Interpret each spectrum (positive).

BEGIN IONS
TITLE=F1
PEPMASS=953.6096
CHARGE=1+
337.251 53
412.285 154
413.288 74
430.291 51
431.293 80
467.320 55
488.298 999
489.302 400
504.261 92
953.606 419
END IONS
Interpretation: Composition C52H86N2NaO12+; not identified further. Retention time: 4.2 min.

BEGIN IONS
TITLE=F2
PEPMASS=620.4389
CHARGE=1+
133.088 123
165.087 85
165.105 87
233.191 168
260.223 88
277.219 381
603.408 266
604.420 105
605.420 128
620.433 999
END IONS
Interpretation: Composition C32H62NO10+; not identified further. Retention time: 6.8 min.
Fragment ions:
  233.191 C16H25O+
  260.223 C14H30NO3+
  277.219 C18H29O2+
  603.408 C32H59O10+ (NH3 lost)
  620.433 C32H62NO10+ (precursor)

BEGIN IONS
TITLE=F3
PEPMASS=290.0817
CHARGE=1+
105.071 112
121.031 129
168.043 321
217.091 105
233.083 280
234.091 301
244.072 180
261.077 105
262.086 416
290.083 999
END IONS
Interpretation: Likely formula C18H11NO3 ([M+H]+, ion C18H12NO3+). Retention time: 4.3 min.
Structure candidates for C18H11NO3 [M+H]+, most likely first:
  O=C1C(=O)c2c([nH]c3ccccc23)C1=Cc1ccc(O)cc1 (21%)
  6-hydroxy-4-(1H-indol-3-yl)naphthalene-1,2-dione, O=C1C=C(c2c[nH]c3ccccc23)c2cc(O)ccc2C1=O (3%)
  not listed (76%)
Fragment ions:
  168.043 C11H6NO+ (C7H6O2 lost)
  234.091 C16H12NO+ (C2O2 lost)
  262.086 C17H12NO2+ (CO lost)
  290.083 C18H12NO3+ (precursor)

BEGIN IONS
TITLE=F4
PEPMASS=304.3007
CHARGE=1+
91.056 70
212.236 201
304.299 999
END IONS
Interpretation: Benzododecinium, CCCCCCCCCCCC[N+](C)(C)Cc1ccccc1 or a close isomer (C21H38N, [M]+). Retention time: 12.1 min.
Structure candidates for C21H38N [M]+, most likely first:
  Benzododecinium, CCCCCCCCCCCC[N+](C)(C)Cc1ccccc1 (48%)
  not listed (52%)
Fragment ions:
  91.056 C7H7+
  212.236 C14H30N+ (C7H8 lost)
  304.299 C21H38N+ (precursor)

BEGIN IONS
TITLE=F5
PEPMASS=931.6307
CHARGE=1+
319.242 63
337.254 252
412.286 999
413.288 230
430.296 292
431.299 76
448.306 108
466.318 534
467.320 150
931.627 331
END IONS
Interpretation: Composition C52H87N2O12+; not identified further. Likely class: Steroids and steroid derivatives. Retention time: 4.2 min.
Fragment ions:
  337.254 C24H33O+
  430.296 C26H40NO4+
  448.306 C26H42NO5+
  466.318 C26H44NO6+
  931.627 C52H87N2O12+ (precursor)

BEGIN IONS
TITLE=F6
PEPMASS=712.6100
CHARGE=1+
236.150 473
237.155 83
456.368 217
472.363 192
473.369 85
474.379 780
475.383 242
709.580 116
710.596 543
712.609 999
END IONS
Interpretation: Likely formula C42H81NO7 ([M+H]+, ion C42H82NO7+). Likely class: Glycerolipids. Retention time: 14.1 min.
Fragment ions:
  236.150 C10H22NO5+
  456.368 C26H50NO5+
  472.363 C26H50NO6+
  474.379 C26H52NO6+
  712.609 C42H82NO7+ (precursor)

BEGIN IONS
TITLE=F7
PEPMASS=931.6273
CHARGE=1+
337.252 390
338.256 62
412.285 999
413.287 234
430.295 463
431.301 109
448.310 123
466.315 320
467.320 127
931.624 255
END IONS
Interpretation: Composition C52H87N2O12+; not identified further. Likely class: Steroids and steroid derivatives. Retention time: 4.1 min.
Structure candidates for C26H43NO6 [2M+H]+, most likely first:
  glycocholic acid, CC(CCC(=O)NCC(=O)O)C1CCC2C3C(O)CC4CC(O)CCC4(C)C3CC(O)C12C (30%)
  not listed (70%)
Fragment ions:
  412.285 C26H38NO3+
  430.295 C26H40NO4+
  448.310 C26H42NO5+
  931.624 C52H87N2O12+ (precursor)

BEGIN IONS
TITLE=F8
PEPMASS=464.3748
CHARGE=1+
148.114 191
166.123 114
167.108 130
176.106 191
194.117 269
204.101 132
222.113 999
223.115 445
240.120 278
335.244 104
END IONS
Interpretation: Composition C28H50NO4+; not identified further. Likely class: Fatty Acyls. Retention time: 11.5 min.
Fragment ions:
  166.123 C10H16NO+
  167.108 C10H15O2+
  176.106 C11H14NO+
  194.117 C11H16NO2+
  204.101 C12H14NO2+
  222.113 C12H16NO3+

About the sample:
Species: Cyanobacteria
Instrument: maXis
Preparation in this study: Crude extracts of field-collected cyanobacteria analysed by LC-MS/MS on a Bruker maXis instrument.
This injection: method: maXis LC-MS/MS; material: field-collected marine cyanobacteria crude extract
Data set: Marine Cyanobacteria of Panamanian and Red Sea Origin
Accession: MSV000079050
